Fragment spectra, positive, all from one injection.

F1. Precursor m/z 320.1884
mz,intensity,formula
55.0540,128,C4H7+
57.0696,92,C4H9+
67.0538,126,C5H7+
69.0694,209,C5H9+
71.0857,82,C5H11+
79.0543,77,C6H7+
81.0699,376,C6H9+
83.0856,402,C6H11+
85.0648,80,C5H9O+
85.1011,54,C6H13+
91.0542,70,C7H7+
93.0698,190,C7H9+
95.0854,362,C7H11+
97.0647,151,C6H9O+
97.1011,347,C7H13+
107.0854,326,C8H11+
109.1011,151,C8H13+
111.0804,129,C7H11O+
113.0960,86,C7H13O+
121.1011,272,C9H13+
123.1167,122,C9H15+
125.0959,132,C8H13O+
135.1166,103,C10H15+
139.1117,86,C9H15O+
163.1480,999,C12H19+
164.1518,55,
169.0345,120,
171.1199,325,C10H19S+
181.1586,948,C12H21O+
182.1619,52,
199.1692,272,C12H23O2+
235.1171,52,
274.1823,63,C14H28NO2S+ (loss of CH2O2)
301.2164,54,
302.1808,57,
303.1615,489,C15H27O4S+ (loss of NH3)
Annotation: The ion is C15H30NO4S+. Class: Carboxylic acids and derivatives. RT = 4.8 min

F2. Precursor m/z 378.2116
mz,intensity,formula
79.0543,388,C6H7+
93.0698,464,C7H9+
121.1010,999,C9H13+
122.1043,45,
177.1272,86,C12H17O+
237.1482,88,C14H21O3+
301.1635,69,C15H25O6+ (loss of C2H7NO2)
319.1510,132,
Annotation: Ion C17H32NO8+, likely [M+NH4]+ of C17H28O8; structure open. RT = 4.8 min.
Chance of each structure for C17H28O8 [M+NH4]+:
4,6,8-triacetyloxynonan-2-yl acetate, CC(=O)OC(C)CC(CC(CC(C)OC(C)=O)OC(C)=O)OC(C)=O, p=0.21
[5-acetyloxy-3,3-bis(2-acetyloxyethyl)pentyl] acetate, CC(=O)OCCC(CCOC(C)=O)(CCOC(C)=O)CCOC(C)=O, p=0.14
[(2R,3R,4R,5S)-3,4,5-triacetyloxynonan-2-yl] acetate, CCCCC(OC(C)=O)C(OC(C)=O)C(OC(C)=O)C(C)OC(C)=O, p=0.06
not listed, p=0.59

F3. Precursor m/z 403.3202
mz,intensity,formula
81.0699,141,C6H9+
83.0855,126,C6H11+
93.0698,129,C7H9+
95.0854,273,C7H11+
105.0698,104,C8H9+
107.0854,170,C8H11+
109.1011,160,C8H13+
111.0803,127,C7H11O+
113.0959,109,C7H13O+
119.0854,156,C9H11+
121.1010,162,C9H13+
129.0909,287,C7H13O2+
133.1010,146,
135.1166,178,C10H15+
145.1010,314,C11H13+
147.1167,178,C11H15+
159.1167,216,C12H15+
161.1323,165,C12H17+
171.1167,118,C13H15+
173.1323,139,C13H17+
185.1323,102,C14H17+
187.1479,112,C14H19+
199.1479,122,C15H19+
201.1635,105,C15H21+
213.1635,201,C16H21+
215.1794,139,C16H23+
227.1792,188,C17H23+
239.1792,155,
241.1947,140,C18H25+
253.1946,306,
255.2101,120,C19H27+
349.2890,190,C26H37+ (loss of 3 H2O)
367.2992,189,C26H39O+ (loss of 2 H2O)
385.3098,999,C26H41O2+ (loss of H2O)
386.3136,119,
403.3203,128,C26H43O3+ precursor
Annotation: The ion is C26H43O3+. RT = 4.8 min

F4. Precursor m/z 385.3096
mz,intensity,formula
81.0699,299,C6H9+
83.0855,160,C6H11+
93.0698,237,C7H9+
95.0854,402,C7H11+
105.0697,195,C8H9+
107.0854,305,C8H11+
109.1011,248,C8H13+
111.0803,137,C7H11O+
113.0959,124,
119.0854,208,C9H11+
121.1010,251,C9H13+
129.0908,331,C7H13O2+
133.1010,213,
135.1166,244,C10H15+
145.1010,295,C11H13+
147.1167,282,C11H15+
149.1323,143,C11H17+
159.1167,306,C12H15+
161.1323,262,C12H17+
171.1165,132,C13H15+
173.1324,164,C13H17+
175.1479,131,C13H19+
187.1479,165,C14H19+
199.1479,148,C15H19+
201.1635,163,C15H21+
213.1635,238,C16H21+
215.1794,199,C16H23+
227.1793,219,
239.1790,127,C18H23+
241.1947,178,
253.1945,210,C19H25+
255.2102,141,C19H27+
323.2724,163,
349.2886,252,
367.2977,195,C26H39O+ (loss of H2O)
385.3095,999,C26H41O2+ precursor
Annotation: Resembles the [M+H-H2O]+ spectrum of 24-oxocholesterol (LMST01010133) (CC(C)C(=O)CCC(C)C1CCC2C3CC=C4CC(O)CCC4(C)C3CCC12C, m/z 383.3308); the precursor differs by +O -CH2. Ion formula C26H41O2+. The link is tentative. May be an in-source fragment of F3. RT = 4.8 min

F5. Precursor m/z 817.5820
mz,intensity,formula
55.0547,88,C4H7+
67.0545,141,C5H7+
79.0543,249,C6H7+
81.0336,345,C5H5O+
81.0700,181,C6H9+
83.0492,208,C5H7O+
89.0597,113,
91.0542,146,C7H7+
93.0697,152,C7H9+
95.0491,124,C6H7O+
95.0854,165,C7H11+
97.0647,104,C6H9O+
99.0440,65,C5H7O2+
105.0698,157,C8H9+
107.0493,87,C7H7O+
107.0856,116,C8H11+
109.1012,82,C8H13+
119.0852,113,C9H11+
121.1013,71,C9H13+
123.0802,73,C8H11O+
129.0697,66,C10H9+
131.0854,172,C10H11+
133.1009,109,
135.1168,91,C10H15+
145.1011,93,C11H13+
147.1167,137,C11H15+
159.1167,222,C12H15+
161.1324,150,C12H17+
173.1324,87,C13H17+
337.2521,158,C24H33O+
355.2630,999,C24H35O2+
356.2663,109,
373.2737,979,C24H37O3+
374.2768,98,
379.2457,219,C22H35O5+
447.3451,72,C28H47O4+
Annotation: Best ion formula, uncertain: C48H81O10+. RT = 4.8 min

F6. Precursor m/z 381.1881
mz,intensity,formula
79.0543,61,C6H7+
81.0700,54,C6H9+
93.0697,85,C7H9+
95.0854,39,C7H11+
105.0698,121,C8H9+
109.1011,60,C8H13+
119.0854,86,C9H11+
121.1011,387,C9H13+
133.1010,132,
135.1166,36,C10H15+
161.1324,416,C12H17+
179.1429,69,C12H19O+
201.1248,74,C12H18NaO+
239.1636,36,C14H23O3+
261.1457,202,C14H22NaO3+
321.1668,785,C16H26NaO5+ (loss of C2H4O2)
322.1701,62,
381.1880,999,C18H30NaO7+ precursor
Annotation: Ion C18H30NaO7+, likely [M+Na]+ of C18H30O7; structure open. RT = 4.8 min

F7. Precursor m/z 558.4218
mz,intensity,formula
57.0339,63,C3H5O+
59.0495,999,C3H7O+
117.0909,370,C6H13O2+
175.1327,126,C9H19O3+
Annotation: C27H56O10, seen as [M+NH4]+; assigned to PPG (9), CC(O)COC(C)COC(C)COC(C)COC(C)COC(C)COC(C)COC(C)COC(C)CO. RT = 4.9 min.
Chance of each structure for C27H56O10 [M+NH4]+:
PPG (9), CC(O)COC(C)COC(C)COC(C)COC(C)COC(C)COC(C)COC(C)COC(C)CO, p=0.97
not listed, p=0.03

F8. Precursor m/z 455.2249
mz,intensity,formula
67.0545,128,C5H7+
79.0543,127,C6H7+
81.0699,160,C6H9+
83.0492,61,C5H7O+
85.0648,51,C5H9O+
91.0541,83,C7H7+
93.0698,322,C7H9+
95.0854,134,C7H11+
105.0697,105,C8H9+
107.0854,204,C8H11+
109.1010,110,C8H13+
111.0803,319,C7H11O+
119.0854,159,C9H11+
121.1010,165,C9H13+
133.1011,156,
135.1167,182,C10H15+
145.1006,46,C11H13+
147.1169,81,C11H15+
149.1324,73,C11H17+
159.1165,48,C12H15+
175.1479,146,C13H19+
193.1587,103,C13H21O+
275.1611,127,C15H24NaO3+
335.1822,269,C17H28NaO5+
353.2468,46,
365.2831,78,
371.2581,137,
372.2609,74,
383.2923,100,
384.2976,50,
385.3099,83,
395.2029,532,C19H32NaO7+ (loss of C2H4O2)
396.2057,49,
401.3026,97,
402.3073,45,
455.2228,999,C21H36NaO9+ precursor
Annotation: Ion C21H36NaO9+, likely [M+Na]+ of C21H36O9; structure open. Class: Carboxylic acids and derivatives. RT = 4.9 min

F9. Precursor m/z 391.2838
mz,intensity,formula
81.0699,71,
93.0698,60,
95.0854,96,
105.0697,97,C8H9+
107.0854,120,C8H11+
109.1010,78,C8H13+
119.0854,99,C9H11+
121.1010,80,C9H13+
131.0853,52,C10H11+
133.1010,122,
135.1166,60,C10H15+
145.1010,107,C11H13+
147.1167,150,C11H15+
149.0231,61,
157.1010,43,C12H13+
159.1167,154,C12H15+
161.1323,159,C12H17+
171.1166,45,C13H15+
173.1323,44,C13H17+
175.1479,56,C13H19+
185.1322,50,C14H17+
199.1479,62,C15H19+
207.1377,78,C13H19O2+
213.1635,236,C16H21+
227.1789,57,C17H23+
231.1741,89,C16H23O+
241.1949,52,C18H25+
245.1532,59,C16H21O2+
247.1687,56,C16H23O2+
259.1687,44,C17H23O2+
261.1842,56,C17H25O2+
319.2411,55,C24H31+ (loss of H8O4)
337.2517,85,C24H33O+ (loss of 3 H2O)
355.2629,999,C24H35O2+ (loss of 2 H2O)
356.2663,123,
373.2733,156,C24H37O3+ (loss of H2O)
Annotation: [M+H-H2O]+, C24H40O5, CC(CCC(=O)O)C1CCC2C3C(O)CC4CC(O)CCC4(C)C3CC(O)C12C, cholic acid [level 2] Ambiguous: CC(CCC(=O)O)C1CCC2(O)C3C(O)CC4CC(O)CCC4(C)C3CCC12C fits too. RT = 4.9 min

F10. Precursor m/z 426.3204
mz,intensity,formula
159.1167,53,C12H15+
199.1480,42,C15H19+
213.1635,72,C16H21+
245.1533,59,
319.2417,51,
337.2520,70,C24H33O+ (loss of H11NO4)
355.2630,999,C24H35O2+ (loss of H9NO3)
356.2662,127,
373.2734,312,C24H37O3+ (loss of 2 H2O + NH3)
Annotation: Level 2: cholic acid | C24H40O5 | [M+NH4]+ | CC(CCC(=O)O)C1CCC2C3C(O)CC4CC(O)CCC4(C)C3CC(O)C12C. RT = 4.9 min

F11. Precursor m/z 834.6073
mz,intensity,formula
213.1636,41,C16H21+
245.1533,47,C16H21O2+
337.2518,60,C24H33O+
355.2630,999,C24H35O2+
356.2661,71,
373.2734,575,C24H37O3+
374.2768,44,
426.3210,108,C24H44NO5+
Annotation: The ion is C48H84NO10+. RT = 4.9 min

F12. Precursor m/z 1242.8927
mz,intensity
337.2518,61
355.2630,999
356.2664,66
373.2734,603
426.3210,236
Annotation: Unassigned. RT = 4.9 min

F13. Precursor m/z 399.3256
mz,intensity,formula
69.0701,92,C5H9+
71.0493,98,C4H7O+
81.0699,149,C6H9+
83.0855,90,C6H11+
93.0698,100,C7H9+
95.0854,170,C7H11+
105.0698,103,C8H9+
107.0854,176,C8H11+
109.1011,391,C8H13+
119.0854,137,C9H11+
121.1010,116,C9H13+
127.1116,474,C8H15O+
133.1010,135,
135.1166,119,C10H15+
145.1010,277,C11H13+
147.1166,161,C11H15+
157.1010,97,C12H13+
159.1167,257,C12H15+
161.1324,118,C12H17+
171.1166,120,C13H15+
173.1324,128,C13H17+
185.1323,142,C14H17+
187.1480,93,C14H19+
199.1480,131,C15H19+
201.1634,158,C15H21+
213.1636,203,C16H21+
215.1793,98,C16H23+
227.1793,178,C17H23+
241.1947,97,C18H25+
253.1947,210,C19H25+
255.2102,132,C19H27+
295.2412,177,C22H31+
363.3044,292,C27H39+ (loss of 2 H2O)
381.3149,999,C27H41O+ (loss of H2O)
382.3178,102,
399.3259,267,C27H43O2+ precursor
Annotation: The ion is C27H43O2+. Class: Steroids and steroid derivatives. RT = 4.9 min

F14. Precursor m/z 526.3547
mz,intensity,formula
67.0545,300,C5H7+
81.0700,709,C6H9+
88.0393,303,C3H6NO2+
89.0597,436,
93.0698,427,C7H9+
95.0855,999,C7H11+
105.0698,342,C8H9+
107.0854,449,C8H11+
109.1012,358,C8H13+
118.0862,400,C5H12NO2+
119.0853,408,C9H11+
121.1011,564,C9H13+
122.0269,854,C3H8NO2S+
133.1012,471,
135.1167,529,C10H15+
145.1010,582,C11H13+
147.1168,532,C11H15+
149.1325,452,C11H17+
159.1166,422,C12H15+
161.1325,472,C12H17+
165.0910,275,C10H13O2+
175.1479,405,C13H19+
187.1478,464,C14H19+
189.1634,289,C14H21+
201.1635,632,C15H21+
213.1631,314,C16H21+
215.1796,500,C16H23+
241.1947,295,C18H25+
255.2105,583,C19H27+
283.2413,335,C21H31+
351.3048,827,C26H39+
401.2868,373,C26H41OS+
472.3239,557,C29H46NO2S+ (loss of 3 H2O)
490.3349,911,C29H48NO3S+ (loss of 2 H2O)
508.3461,904,C29H50NO4S+ (loss of H2O)
526.3580,556,C29H52NO5S+ precursor
Annotation: The ion is C29H52NO5S+. RT = 5.0 min

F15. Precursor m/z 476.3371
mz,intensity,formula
72.0809,131,C4H10N+
81.0699,61,C6H9+
85.0284,41,C4H5O2+
89.0596,89,
93.0697,44,C7H9+
95.0855,58,C7H11+
105.0698,76,C8H9+
107.0854,47,C8H11+
109.0647,84,C7H9O+
119.0854,88,C9H11+
121.1011,45,C9H13+
123.0802,64,C8H11O+
124.0758,35,C7H10NO+
131.0853,43,C10H11+
133.0858,48,
133.1010,42,
145.1010,75,C11H13+
147.1167,41,C11H15+
157.1010,50,C12H13+
159.1167,132,C12H15+
163.1120,37,C11H15O+
173.1325,73,C13H17+
175.1118,59,C12H15O+
183.1163,56,C14H15+
201.1270,45,C14H17O+
219.1380,98,C14H19O2+
261.1851,41,C17H25O2+
299.2006,39,C20H27O2+
301.2154,124,C20H29O2+
353.2471,68,
423.2891,351,C28H39O3+ (loss of 2 H2O + NH3)
440.3156,654,C28H42NO3+ (loss of 2 H2O)
441.3195,72,
458.3262,347,C28H44NO4+ (loss of H2O)
459.3288,53,
476.3393,999,C28H46NO5+ precursor
Annotation: Best ion formula, uncertain: C28H46NO5+. RT = 5.0 min

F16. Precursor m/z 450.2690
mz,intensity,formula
67.0545,131,C5H7+
69.0701,45,C5H9+
79.0543,119,C6H7+
81.0699,109,C6H9+
83.0856,42,C6H11+
85.0648,48,C5H9O+
91.0541,71,C7H7+
93.0698,292,C7H9+
95.0854,92,C7H11+
105.0698,82,C8H9+
107.0854,180,C8H11+
109.1011,73,C8H13+
111.0804,999,C7H11O+
119.0854,182,C9H11+
121.1011,100,C9H13+
133.1010,138,
135.1167,231,C10H15+
147.1168,59,C11H15+
175.1480,497,C13H19+
193.1585,220,C13H21O+
195.1378,43,C12H19O2+
313.2002,80,C17H29O5+
Annotation: Ion C21H40NO9+, likely [M+NH4]+ of C21H36O9; structure open. Class: Carboxylic acids and derivatives. RT = 5.0 min

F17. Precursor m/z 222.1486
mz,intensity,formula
121.0885,205,C8H11N+•
174.9847,142,
176.1433,999,C12H18N+ (loss of CH2O2)
176.9805,103,
177.1467,48,
198.0011,47,
199.9964,114,
222.1488,173,C13H20NO2+ precursor
Annotation: The ion is C13H20NO2+. Class: Carboxylic acids and derivatives. RT = 5.0 min

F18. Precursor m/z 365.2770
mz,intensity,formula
81.0699,30,C6H9+
95.0854,32,C7H11+
126.0524,619,C4H9NNaO2+
240.2319,338,C15H30NO+
262.2136,469,C15H29NNaO+
305.1719,27,
307.2710,611,C17H36N2NaO+ (loss of C2H2O2)
308.2744,40,
365.2773,999,C19H38N2NaO3+ precursor
Annotation: [M+Na]+ of C19H38N2O3: Lauramidopropyl betaine, CCCCCCCCCCCC(=O)NCCC[N+](C)(C)CC(=O)[O-], or an isomer much like it. RT = 5.0 min.
Chance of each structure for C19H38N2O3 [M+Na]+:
Lauramidopropyl betaine, CCCCCCCCCCCC(=O)NCCC[N+](C)(C)CC(=O)[O-], p=0.92
not listed, p=0.08

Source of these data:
Species: Homo sapiens
Acquired on: Q Exactive
Study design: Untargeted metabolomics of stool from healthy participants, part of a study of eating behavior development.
Clinical group: healthy
Material: stool
Extract: ethanol-water (9:1)
Method: C18 RP-UHPLC, Q Exactive, positive mode
Study: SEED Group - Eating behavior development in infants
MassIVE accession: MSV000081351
